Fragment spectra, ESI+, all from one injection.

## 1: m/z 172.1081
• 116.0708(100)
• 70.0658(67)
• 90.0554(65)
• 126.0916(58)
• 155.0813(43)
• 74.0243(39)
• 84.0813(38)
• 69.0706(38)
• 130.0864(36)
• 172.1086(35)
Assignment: C7H14N3O2+; most likely C7H13N3O2 as [M+H]+. No structure assigned. Estimated probability 0.85. Eluted at 1.0 min.
Peaks: 69.0706 C5H9+ | 70.0658 C4H8N+ | 74.0243 C2H4NO2+ | 84.0813 C5H10N+ | 90.0554 C3H8NO2+ | 116.0708 C5H10NO2+ | 130.0864 C6H12NO2+ | 155.0813 C7H11N2O2+ | 172.1086 precursor

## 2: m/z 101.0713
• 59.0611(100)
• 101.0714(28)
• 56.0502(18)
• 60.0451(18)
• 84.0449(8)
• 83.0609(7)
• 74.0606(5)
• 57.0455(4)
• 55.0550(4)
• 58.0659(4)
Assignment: The ion is C4H9N2O+. Estimated probability 1.00. Eluted at 1.1 min.
Peaks: 56.0502 C3H6N+ | 57.0455 C2H5N2+ | 59.0611 C2H7N2+ | 60.0451 C2H6NO+ | 74.0606 C3H8NO+ | 83.0609 C4H7N2+ | 84.0449 C4H6NO+ | 101.0714 precursor

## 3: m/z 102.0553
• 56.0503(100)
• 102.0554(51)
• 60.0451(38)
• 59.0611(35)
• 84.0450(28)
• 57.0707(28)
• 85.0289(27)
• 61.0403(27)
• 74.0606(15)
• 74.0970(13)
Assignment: The ion is C4H8NO2+. Estimated probability 1.00. Eluted at 1.1 min.
Peaks: 56.0503 C3H6N+ | 60.0451 C2H6NO+ | 74.0606 C3H8NO+ | 84.0450 C4H6NO+ | 85.0289 C4H5O2+ | 102.0554 precursor
Structure candidates, most likely first: Homoserine lactone, NC1CCOC1=O as [M+H]+ (12%) | 2-aminobut-3-enoic acid, C=CC(N)C(=O)O as [M+H]+ (6%) | 4-aminooxolan-2-one, NC1COC(=O)C1 as [M+H]+ (5%) | .gamma.-Amino-.beta.-hydroxybutyric acid, NCC(O)CC(=O)O as [M+H-H2O]+ (5%) | 5-aminooxolan-2-one, NC1CCC(=O)O1 as [M+H]+ (4%) | other (68%)

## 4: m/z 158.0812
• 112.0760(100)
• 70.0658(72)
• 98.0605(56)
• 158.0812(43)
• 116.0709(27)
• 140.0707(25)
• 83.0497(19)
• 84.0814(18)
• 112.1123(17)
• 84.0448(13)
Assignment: The ion is C7H12NO3+. Estimated probability 1.00. Eluted at 1.1 min.
Peaks: 70.0658 C4H8N+ | 83.0497 C5H7O+ | 84.0448 C4H6NO+ | 84.0814 C5H10N+ | 98.0605 C5H8NO+ | 112.0760 C6H10NO+ | 116.0709 C5H10NO2+ | 140.0707 C7H10NO2+ | 158.0812 precursor

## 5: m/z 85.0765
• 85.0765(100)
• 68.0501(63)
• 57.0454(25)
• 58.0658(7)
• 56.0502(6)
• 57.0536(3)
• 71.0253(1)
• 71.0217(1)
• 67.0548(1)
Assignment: Tentative composition C4H9N2+. Estimated probability 0.89. Eluted at 1.1 min.
Peaks: 56.0502 C3H6N+ | 57.0454 C2H5N2+ | 58.0658 C3H8N+ | 68.0501 C4H6N+ | 85.0765 precursor

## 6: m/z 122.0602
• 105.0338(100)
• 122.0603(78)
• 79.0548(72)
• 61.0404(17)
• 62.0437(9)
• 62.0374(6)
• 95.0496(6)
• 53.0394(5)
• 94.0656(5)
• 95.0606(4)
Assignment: The ion is C7H8NO+. Class: Benzene and substituted derivatives. Estimated probability 1.00. Eluted at 1.1 min.
Peaks: 53.0394 C4H5+ | 79.0548 C6H7+ | 94.0656 C6H8N+ | 95.0496 C6H7O+ | 105.0338 C7H5O+ | 122.0603 precursor

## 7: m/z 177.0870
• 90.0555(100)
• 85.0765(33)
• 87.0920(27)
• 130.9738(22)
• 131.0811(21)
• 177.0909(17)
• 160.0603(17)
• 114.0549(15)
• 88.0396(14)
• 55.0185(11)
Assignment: The ion is C6H13N2O4+. Estimated probability 0.98. Eluted at 1.1 min.
Peaks: 55.0185 C3H3O+ | 85.0765 C4H9N2+ | 87.0920 C4H11N2+ | 88.0396 C3H6NO2+ | 90.0555 C3H8NO2+ | 114.0549 C5H8NO2+ | 131.0811 C5H11N2O2+ | 160.0603 C6H10NO4+

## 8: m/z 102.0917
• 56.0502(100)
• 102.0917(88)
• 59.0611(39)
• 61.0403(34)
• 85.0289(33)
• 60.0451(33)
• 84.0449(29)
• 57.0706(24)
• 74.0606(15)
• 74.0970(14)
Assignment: The ion is C5H12NO+. Estimated probability 1.00. Eluted at 1.1 min.
Peaks: 56.0502 C3H6N+ | 57.0706 C4H9+ | 60.0451 C2H6NO+ | 74.0606 C3H8NO+ | 74.0970 C4H12N+ | 102.0917 precursor

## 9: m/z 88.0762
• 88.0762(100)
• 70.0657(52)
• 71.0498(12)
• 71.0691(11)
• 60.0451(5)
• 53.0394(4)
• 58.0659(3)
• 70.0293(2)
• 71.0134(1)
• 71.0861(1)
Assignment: C4H10NO+; most likely C4H9NO as [M+H]+. No structure assigned. Estimated probability 0.97. Eluted at 1.2 min.
Peaks: 53.0394 C4H5+ | 58.0659 C3H8N+ | 60.0451 C2H6NO+ | 70.0657 C4H8N+ | 71.0498 C4H7O+ | 88.0762 precursor
Structure candidates for C4H9NO [M+H]+, most likely first: 2-(1-Aziridinyl)ethanol, OCCN1CC1 (8%) | pyrrolidin-3-ol, OC1CCNC1 (4%) | other (88%)

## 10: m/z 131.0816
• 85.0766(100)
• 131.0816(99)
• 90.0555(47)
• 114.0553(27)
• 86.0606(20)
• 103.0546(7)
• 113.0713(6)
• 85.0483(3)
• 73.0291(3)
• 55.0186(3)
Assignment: The ion is C5H11N2O2+. Estimated probability 1.00. Eluted at 1.2 min.
Peaks: 85.0766 C4H9N2+ | 86.0606 C4H8NO+ | 90.0555 C3H8NO2+ | 113.0713 C5H9N2O+ | 114.0553 C5H8NO2+ | 131.0816 precursor

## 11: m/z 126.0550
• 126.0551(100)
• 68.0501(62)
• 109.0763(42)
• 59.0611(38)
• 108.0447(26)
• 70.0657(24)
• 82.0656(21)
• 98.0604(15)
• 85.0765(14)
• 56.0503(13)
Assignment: C6H8NO2+; most likely C6H7NO2 as [M+H]+. No structure assigned. Estimated probability 0.95. Eluted at 1.3 min.
Peaks: 56.0503 C3H6N+ | 68.0501 C4H6N+ | 70.0657 C4H8N+ | 82.0656 C5H8N+ | 98.0604 C5H8NO+ | 108.0447 C6H6NO+ | 126.0551 precursor

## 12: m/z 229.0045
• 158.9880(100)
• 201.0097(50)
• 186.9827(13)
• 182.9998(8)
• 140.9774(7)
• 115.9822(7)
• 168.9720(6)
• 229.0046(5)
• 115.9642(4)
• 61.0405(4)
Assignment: No confident match or formula. Eluted at 1.3 min.

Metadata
Instrument: Q Exactive Plus
Study design: Swab extracts in 50% ethanol were compared with standards, blanks and pooled QC runs.
Material: carnitine standard
Method: positive mode, Q Exactive Plus
Run type: standard
Data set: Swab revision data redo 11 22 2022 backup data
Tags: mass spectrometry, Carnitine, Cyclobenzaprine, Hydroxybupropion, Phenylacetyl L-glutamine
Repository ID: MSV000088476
